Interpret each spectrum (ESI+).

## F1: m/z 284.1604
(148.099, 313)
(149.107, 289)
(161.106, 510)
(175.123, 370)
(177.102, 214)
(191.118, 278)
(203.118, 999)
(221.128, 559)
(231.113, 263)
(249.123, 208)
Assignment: Composition C13H22N3O4+; not identified further. Elutes at 0.7 min.

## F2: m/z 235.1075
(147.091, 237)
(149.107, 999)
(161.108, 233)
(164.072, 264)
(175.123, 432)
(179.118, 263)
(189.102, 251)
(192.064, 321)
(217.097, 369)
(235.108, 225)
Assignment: Ion C12H15N2O3+, likely [M+H]+ of C12H14N2O3; structure open. Elutes at 0.7 min.

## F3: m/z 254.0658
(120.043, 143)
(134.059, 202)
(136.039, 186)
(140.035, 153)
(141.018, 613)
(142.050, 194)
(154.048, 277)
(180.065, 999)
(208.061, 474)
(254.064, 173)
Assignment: Ion C11H12NO6+, likely [M+H]+ of C11H11NO6; structure open. Likely class: Carboxylic acids and derivatives. Elutes at 1.4 min.

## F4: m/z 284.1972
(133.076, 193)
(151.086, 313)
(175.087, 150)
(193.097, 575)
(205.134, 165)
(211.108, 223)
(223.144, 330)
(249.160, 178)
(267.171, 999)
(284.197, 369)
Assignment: Composition C14H26N3O3+; not identified further. Elutes at 0.8 min.

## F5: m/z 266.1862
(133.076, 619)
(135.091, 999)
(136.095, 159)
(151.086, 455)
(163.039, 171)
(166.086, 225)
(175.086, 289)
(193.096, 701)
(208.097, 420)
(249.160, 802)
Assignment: Ion formula probably C14H24N3O2+. Elutes at 2.4 min.

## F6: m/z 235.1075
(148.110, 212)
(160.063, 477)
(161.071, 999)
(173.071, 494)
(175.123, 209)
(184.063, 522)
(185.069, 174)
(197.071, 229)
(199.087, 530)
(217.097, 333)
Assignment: Composition C12H15N2O3+; not identified further. Elutes at 2.5 min.

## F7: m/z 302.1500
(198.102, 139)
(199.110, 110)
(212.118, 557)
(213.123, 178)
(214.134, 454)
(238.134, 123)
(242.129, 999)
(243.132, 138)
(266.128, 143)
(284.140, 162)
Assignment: Ion C16H20N3O3+, likely [M+H]+ of C16H19N3O3; structure open. Elutes at 2.6 min.

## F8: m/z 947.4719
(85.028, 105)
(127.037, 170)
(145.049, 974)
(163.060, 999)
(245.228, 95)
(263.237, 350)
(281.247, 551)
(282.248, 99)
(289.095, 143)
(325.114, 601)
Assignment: Composition C42H75O23+; not identified further. Elutes at 4.6 min.

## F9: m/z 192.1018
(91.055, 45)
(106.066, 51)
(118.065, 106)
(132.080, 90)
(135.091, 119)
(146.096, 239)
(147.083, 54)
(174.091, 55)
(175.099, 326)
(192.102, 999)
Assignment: Composition C11H14NO2+; not identified further. Elutes at 0.7 min.

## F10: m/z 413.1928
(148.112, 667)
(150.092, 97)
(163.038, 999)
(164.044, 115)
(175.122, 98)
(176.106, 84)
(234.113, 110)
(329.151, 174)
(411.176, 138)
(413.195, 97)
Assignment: Ion C19H29N2O8+, likely [M+H]+ of C19H28N2O8; structure open. Elutes at 0.7 min.
Structure candidates for C19H28N2O8 [M+H]+, most likely first: O=C(C=Cc1ccc(O)c(O)c1)NCCCCNCC(=O)C(O)C(O)C(O)CO (in silico) (0.18); other (0.82)

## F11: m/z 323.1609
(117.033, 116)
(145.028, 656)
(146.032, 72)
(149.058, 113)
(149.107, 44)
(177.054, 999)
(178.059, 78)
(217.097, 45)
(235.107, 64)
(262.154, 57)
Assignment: Ion C16H23N2O5+, likely [M+H]+ of C16H22N2O5; structure open. Likely class: Cinnamic acids and derivatives. Elutes at 2.3 min.
Structure candidates for C16H22N2O5 [M+H]+, most likely first: Feruloyl lysine, COc1cc(C=CC(=O)NCCCCC(N)C(=O)O)ccc1O (in silico) (0.12); COc1cc(C=CC(=O)NC(CCCCN)C(=O)O)ccc1O (in silico) (0.03); other (0.85)

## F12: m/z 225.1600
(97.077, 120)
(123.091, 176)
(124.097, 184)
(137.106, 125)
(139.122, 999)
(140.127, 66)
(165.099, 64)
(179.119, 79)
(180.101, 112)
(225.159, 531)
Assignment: Ion C12H21N2O2+, likely [M+H]+ of C12H20N2O2; structure open. Elutes at 1.6 min.

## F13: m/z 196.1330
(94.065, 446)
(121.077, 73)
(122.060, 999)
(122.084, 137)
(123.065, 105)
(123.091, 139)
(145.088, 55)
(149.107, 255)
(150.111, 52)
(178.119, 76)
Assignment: Composition C11H18NO2+; not identified further. Elutes at 2.7 min.

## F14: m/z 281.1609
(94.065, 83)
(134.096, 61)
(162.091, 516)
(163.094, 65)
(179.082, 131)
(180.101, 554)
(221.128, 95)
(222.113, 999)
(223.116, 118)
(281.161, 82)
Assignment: C13H21N4O3+ fits the precursor and fragments; [M+H]+ of C13H20N4O3. Structure not assigned. Elutes at 2.6 min.

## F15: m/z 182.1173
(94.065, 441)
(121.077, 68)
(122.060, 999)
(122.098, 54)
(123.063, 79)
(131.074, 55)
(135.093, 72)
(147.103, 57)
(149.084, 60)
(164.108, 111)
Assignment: Ion C10H16NO2+, likely [M+H]+ of C10H15NO2; structure open. Elutes at 1.2 min.

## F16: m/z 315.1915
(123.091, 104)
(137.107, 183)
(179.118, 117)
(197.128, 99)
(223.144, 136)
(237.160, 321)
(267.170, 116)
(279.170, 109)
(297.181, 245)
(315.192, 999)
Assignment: Ion C15H27N2O5+, likely [M+H]+ of C15H26N2O5; structure open. Elutes at 1.0 min.

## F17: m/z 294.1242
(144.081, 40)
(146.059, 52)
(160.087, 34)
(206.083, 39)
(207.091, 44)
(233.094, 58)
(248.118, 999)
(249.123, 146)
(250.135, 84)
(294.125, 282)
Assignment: Ion C17H16N3O2+, likely [M+H]+ of C17H15N3O2; structure open. Elutes at 3.7 min.

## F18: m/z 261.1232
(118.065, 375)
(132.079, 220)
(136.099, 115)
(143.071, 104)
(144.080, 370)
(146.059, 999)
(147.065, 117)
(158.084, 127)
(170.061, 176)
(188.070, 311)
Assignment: Ion C14H17N2O3+, likely [M+H]+ of C14H16N2O3; structure open. Elutes at 1.3 min.
Structure candidates for C14H16N2O3 [M+H]+, most likely first: 3-(1H-indol-3-yl)-2-(2-oxopropylamino)propanoic acid, CC(=O)CNC(Cc1c[nH]c2ccccc12)C(=O)O (0.44); CC(C=O)NC(Cc1c[nH]c2ccccc12)C(=O)O (0.04); other (0.52)

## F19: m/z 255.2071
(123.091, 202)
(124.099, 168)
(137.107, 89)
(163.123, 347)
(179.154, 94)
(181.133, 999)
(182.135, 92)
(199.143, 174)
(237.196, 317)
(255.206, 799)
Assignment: Composition C14H27N2O2+; not identified further. Elutes at 2.7 min.

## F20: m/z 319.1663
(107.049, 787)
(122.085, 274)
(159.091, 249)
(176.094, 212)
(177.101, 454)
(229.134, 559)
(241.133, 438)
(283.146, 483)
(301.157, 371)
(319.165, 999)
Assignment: Ion C17H23N2O4+, likely [M+H]+ of C17H22N2O4; structure open. Elutes at 3.1 min.

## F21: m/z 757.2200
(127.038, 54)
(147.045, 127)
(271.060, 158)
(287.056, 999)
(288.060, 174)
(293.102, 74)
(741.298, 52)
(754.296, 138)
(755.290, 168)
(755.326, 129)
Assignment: Composition C33H41O20+; not identified further. Likely class: Flavonoids. Elutes at 3.1 min.

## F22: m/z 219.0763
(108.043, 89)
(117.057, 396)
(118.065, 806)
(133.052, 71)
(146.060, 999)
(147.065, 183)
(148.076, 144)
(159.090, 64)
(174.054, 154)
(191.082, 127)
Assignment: Ion C11H11N2O3+, likely [M+H]+ of C11H10N2O3; structure open. Elutes at 1.0 min.

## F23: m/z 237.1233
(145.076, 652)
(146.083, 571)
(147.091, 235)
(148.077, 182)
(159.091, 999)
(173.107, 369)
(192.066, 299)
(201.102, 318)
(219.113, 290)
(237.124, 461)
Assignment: Composition C12H17N2O3+; not identified further. Elutes at 0.4 min.

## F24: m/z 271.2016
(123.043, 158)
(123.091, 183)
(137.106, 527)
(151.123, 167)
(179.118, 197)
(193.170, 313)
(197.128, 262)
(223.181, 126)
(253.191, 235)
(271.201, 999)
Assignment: Ion C14H27N2O3+, likely [M+H]+ of C14H26N2O3; structure open. Elutes at 2.2 min.

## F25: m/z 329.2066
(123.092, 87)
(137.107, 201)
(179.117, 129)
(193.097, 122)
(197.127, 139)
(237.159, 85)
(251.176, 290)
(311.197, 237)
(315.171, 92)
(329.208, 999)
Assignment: Ion C16H29N2O5+, likely [M+H]+ of C16H28N2O5; structure open. Elutes at 2.4 min.

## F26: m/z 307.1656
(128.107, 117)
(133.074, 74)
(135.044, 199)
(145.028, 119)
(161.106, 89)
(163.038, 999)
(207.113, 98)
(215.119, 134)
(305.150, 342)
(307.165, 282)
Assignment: Ion C16H23N2O4+, likely [M+H]+ of C16H22N2O4; structure open. Likely class: Cinnamic acids and derivatives. Elutes at 1.0 min.
Structure candidates for C16H22N2O4 [M+H]+, most likely first: CCC(=O)NCCCCNC(=O)C=Cc1ccc(O)c(O)c1 (in silico) (0.16); CC(=O)NCCCCCNC(=O)C=Cc1ccc(O)c(O)c1 (in silico) (0.05); other (0.79)

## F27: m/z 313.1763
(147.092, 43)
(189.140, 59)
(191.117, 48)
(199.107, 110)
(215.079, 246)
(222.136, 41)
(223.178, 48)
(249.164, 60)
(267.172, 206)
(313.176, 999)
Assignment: Ion formula probably C15H25N2O5+. Elutes at 2.1 min.

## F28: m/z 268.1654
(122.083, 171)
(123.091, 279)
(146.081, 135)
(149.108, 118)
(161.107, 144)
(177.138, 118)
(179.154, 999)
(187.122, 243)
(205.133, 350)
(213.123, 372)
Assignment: Ion formula probably C13H22N3O3+. Elutes at 1.3 min.

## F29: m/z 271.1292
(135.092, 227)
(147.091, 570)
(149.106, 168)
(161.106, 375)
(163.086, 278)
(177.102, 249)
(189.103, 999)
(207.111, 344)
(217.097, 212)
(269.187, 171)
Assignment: Ion C12H19N2O5+, likely [M+H]+ of C12H18N2O5; structure open. Elutes at 0.8 min.

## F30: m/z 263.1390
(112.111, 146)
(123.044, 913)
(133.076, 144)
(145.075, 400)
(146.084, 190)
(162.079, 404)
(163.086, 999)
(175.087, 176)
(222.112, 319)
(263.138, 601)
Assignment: Ion formula probably C14H19N2O3+. Elutes at 1.7 min.

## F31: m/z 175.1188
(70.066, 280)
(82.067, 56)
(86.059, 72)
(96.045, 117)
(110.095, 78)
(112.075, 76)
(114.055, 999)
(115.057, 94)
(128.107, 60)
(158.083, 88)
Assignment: Ion C6H15N4O2+, likely [M+H]+ of C6H14N4O2; structure open. Elutes at 0.3 min.
Structure candidates for C6H14N4O2 [M+H]+, most likely first: Arginine, NC(N)=NCCCC(N)C(=O)O (0.35); other (0.65)

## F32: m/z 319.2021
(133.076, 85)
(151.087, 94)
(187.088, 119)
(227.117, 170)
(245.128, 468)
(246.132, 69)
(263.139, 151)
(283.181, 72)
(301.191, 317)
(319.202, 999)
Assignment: Ion C18H27N2O3+, likely [M+H]+ of C18H26N2O3; structure open. Elutes at 3.0 min.

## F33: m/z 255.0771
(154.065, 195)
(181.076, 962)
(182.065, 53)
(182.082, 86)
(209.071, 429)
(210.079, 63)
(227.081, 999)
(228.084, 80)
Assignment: Composition C14H11N2O3+; not identified further. Elutes at 4.5 min.

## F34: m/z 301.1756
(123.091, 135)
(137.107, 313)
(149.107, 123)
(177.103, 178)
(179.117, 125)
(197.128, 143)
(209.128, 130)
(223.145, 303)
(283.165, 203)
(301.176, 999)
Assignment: Formula only (level 4): C14H24N2O5, [M+H]+. Elutes at 0.5 min.

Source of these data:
Source: Solanum tuberosum
Instrument: maXis
Preparation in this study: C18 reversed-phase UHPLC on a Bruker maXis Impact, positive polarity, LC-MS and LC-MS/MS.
Run details: method: C18 RP-UHPLC, positive mode, maXis Impact
Data set: Food potato 2018
Keywords: Food, potato
